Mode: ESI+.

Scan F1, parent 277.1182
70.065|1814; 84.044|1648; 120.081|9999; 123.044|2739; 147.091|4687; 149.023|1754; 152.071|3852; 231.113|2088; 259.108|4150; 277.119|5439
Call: Ion C14H17N2O4+, likely [M+H]+ of C14H16N2O4; structure open. Estimated probability 0.96. Retention time: 1.2 min.
Assigned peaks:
  m/z 70.065 C4H8N+
  m/z 84.044 C4H6NO+ loss of C10H11NO3
  m/z 120.081 C8H10N+ loss of C6H7NO4
  m/z 123.044 C7H7O2+ loss of C7H10N2O2
  m/z 147.091 C9H11N2+ loss of C5H6O4
  m/z 149.023 C8H5O3+ loss of C6H12N2O
  m/z 152.071 C8H10NO2+ loss of C6H7NO2
  m/z 231.113 C13H15N2O2+ loss of CH2O2
  m/z 259.108 C14H15N2O3+ loss of H2O
  m/z 277.119 precursor
Candidates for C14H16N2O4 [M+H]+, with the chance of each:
  JS-3, O=C1NC(Cc2ccc(O)c(O)c2)C(=O)N2CCCC12 0.22
  something else 0.78

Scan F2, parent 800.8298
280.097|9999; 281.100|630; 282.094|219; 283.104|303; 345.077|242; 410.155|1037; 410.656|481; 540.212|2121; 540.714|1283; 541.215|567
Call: No annotation. Retention time: 2.1 min.

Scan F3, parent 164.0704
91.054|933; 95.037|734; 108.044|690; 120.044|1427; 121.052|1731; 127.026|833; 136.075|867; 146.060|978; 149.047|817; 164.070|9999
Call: The ion is C9H10NO2+. Estimated probability 1.00. Retention time: 3.1 min.
Assigned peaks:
  m/z 91.054 C7H7+ loss of C2H3NO2
  m/z 95.037 C5H5NO+•
  m/z 108.044 C6H6NO+ loss of C3H4O
  m/z 120.044 C7H6NO+ loss of C2H4O
  m/z 121.052 C7H7NO+•
  m/z 136.075 C8H10NO+ loss of CO
  m/z 146.060 C9H8NO+ loss of H2O
  m/z 149.047 C8H7NO2+•
  m/z 164.070 precursor

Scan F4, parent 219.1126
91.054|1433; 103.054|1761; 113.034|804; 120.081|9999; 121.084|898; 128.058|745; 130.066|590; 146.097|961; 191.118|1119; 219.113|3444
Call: Ion C12H15N2O2+, likely [M+H]+ of C12H14N2O2; structure open. Class: Carboxylic acids and derivatives. Estimated probability 0.99. Retention time: 3.4 min.
Assigned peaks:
  m/z 91.054 C7H7+ loss of C5H8N2O2
  m/z 103.054 C8H7+ loss of C4H8N2O2
  m/z 113.034 C4H5N2O2+ loss of C8H10
  m/z 120.081 C8H10N+ loss of C4H5NO2
  m/z 130.066 C9H8N+ loss of C3H7NO2
  m/z 146.097 C10H12N+ loss of C2H3NO2
  m/z 191.118 C11H15N2O+ loss of CO
  m/z 219.113 precursor
Candidates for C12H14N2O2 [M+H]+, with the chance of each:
  Cyclo(L-Phe-Ala), CC1NC(=O)C(Cc2ccccc2)NC1=O 0.45
  something else 0.55

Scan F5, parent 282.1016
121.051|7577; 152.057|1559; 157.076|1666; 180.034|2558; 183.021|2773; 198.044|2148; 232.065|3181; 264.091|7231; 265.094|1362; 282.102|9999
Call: Ion C11H16N5O2S+, likely [M+H]+ of C11H15N5O2S; structure open. Class: Imidazopyrimidines. Estimated probability 0.95. Retention time: 3.9 min.
Assigned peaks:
  m/z 121.051 C5H5N4+ loss of C6H11NO2S
  m/z 152.057 C5H6N5O+ loss of C6H10OS
  m/z 157.076 C10H9N2+ loss of CH7N3O2S
  m/z 180.034 C6H6N5S+ loss of C5H10O2
  m/z 183.021 C7H7N2O2S+ loss of C4H9N3
  m/z 198.044 C6H8N5OS+ loss of C5H8O
  m/z 232.065 C10H10N5S+ loss of CH6O2
  m/z 264.091 C11H14N5OS+ loss of H2O
  m/z 282.102 precursor
Candidates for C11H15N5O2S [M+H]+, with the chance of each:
  CC(=CCNc1nc(S(C)=O)nc2nc[nH]c12)CO (in silico) 0.22
  something else 0.78

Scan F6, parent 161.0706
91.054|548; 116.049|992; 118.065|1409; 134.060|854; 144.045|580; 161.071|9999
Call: Ion C9H9N2O+, likely [M+H]+ of C9H8N2O; structure open. Estimated probability 0.95. Retention time: 4.0 min.
Assigned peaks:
  m/z 91.054 C7H7+ loss of C2H2N2O
  m/z 116.049 C8H6N+ loss of CH3NO
  m/z 118.065 C8H8N+ loss of HNCO
  m/z 134.060 C8H8NO+ loss of HCN
  m/z 144.045 C9H6NO+ loss of NH3
  m/z 161.071 precursor
Candidates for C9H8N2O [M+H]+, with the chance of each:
  1H-indole-5-carboxamide, NC(=O)c1ccc2[nH]ccc2c1 0.47
  1H-indole-3-carboxamide, NC(=O)c1c[nH]c2ccccc12 0.06
  1H-indole-4-carboxamide, NC(=O)c1cccc2[nH]ccc12 0.04
  something else 0.43

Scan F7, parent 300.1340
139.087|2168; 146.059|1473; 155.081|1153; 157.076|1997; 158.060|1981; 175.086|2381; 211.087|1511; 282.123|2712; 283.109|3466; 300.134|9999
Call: Ion C16H18N3O3+, likely [M+H]+ of C16H17N3O3; structure open. Estimated probability 0.98. Retention time: 4.4 min.
Assigned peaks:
  m/z 139.087 C7H11N2O+ loss of C9H7NO2
  m/z 146.059 C9H8NO+ loss of C7H10N2O2
  m/z 155.081 C7H11N2O2+ loss of C9H7NO
  m/z 157.076 C10H9N2+ loss of C6H9NO3
  m/z 158.060 C10H8NO+ loss of C6H10N2O2
  m/z 175.086 C10H11N2O+ loss of C6H7NO2
  m/z 211.087 C13H11N2O+ loss of C3H7NO2
  m/z 282.123 C16H16N3O2+ loss of H2O
  m/z 283.109 C16H15N2O3+ loss of NH3
  m/z 300.134 precursor
Candidates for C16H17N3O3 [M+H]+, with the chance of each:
  O=C1C2CC3(O)c4ccccc4NC3N2C(=O)C2CCCN12 0.39
  something else 0.61

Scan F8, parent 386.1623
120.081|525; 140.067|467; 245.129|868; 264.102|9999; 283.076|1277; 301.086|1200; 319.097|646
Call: No confident match or formula. Retention time: 4.5 min.

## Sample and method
Species: Burkholderia
MS platform: impact
Sample: medium: LB; time: 48 h; extract: ethyl acetate
Project: Burkholderia trimethoprim LB
